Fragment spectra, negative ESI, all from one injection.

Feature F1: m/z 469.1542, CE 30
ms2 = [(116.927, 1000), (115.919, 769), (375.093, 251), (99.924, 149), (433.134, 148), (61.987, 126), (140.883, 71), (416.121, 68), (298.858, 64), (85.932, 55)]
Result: Unknown. Retention 526 s.

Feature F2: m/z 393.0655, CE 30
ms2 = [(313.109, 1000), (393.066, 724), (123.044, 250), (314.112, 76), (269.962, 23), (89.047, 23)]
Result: Fragments: 313.109 C18H17O5-, 123.044 C7H7O2-. Ion C18H17O8S-, likely [M-H]- of C18H18O8S; structure open. Retention 509 s.

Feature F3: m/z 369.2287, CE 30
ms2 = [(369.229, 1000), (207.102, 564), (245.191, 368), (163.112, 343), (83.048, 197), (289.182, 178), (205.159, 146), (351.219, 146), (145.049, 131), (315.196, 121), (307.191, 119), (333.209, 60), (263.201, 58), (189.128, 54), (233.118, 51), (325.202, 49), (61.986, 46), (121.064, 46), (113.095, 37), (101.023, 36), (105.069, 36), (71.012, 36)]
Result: Peaks explained: 245.191 C17H25O-, 207.102 C12H15O3-. [M-H]-, C20H34O6, CCCCCC(O)C=CC1C(O)CC(O)C1CC(=O)CCCCC(=O)O, 6-keto-PGF1a [level 2]. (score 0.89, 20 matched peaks). Retention 517 s.

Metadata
Organism or sample type: Mus musculus
Acquired on: Thermo Q Exactive Orbitrap
Method: negative mode
Strain: C57BL/6
Material: kidney
Treatment: unilateral ischemia-reperfusion (UIR)
Time: day 21 after surgery
Run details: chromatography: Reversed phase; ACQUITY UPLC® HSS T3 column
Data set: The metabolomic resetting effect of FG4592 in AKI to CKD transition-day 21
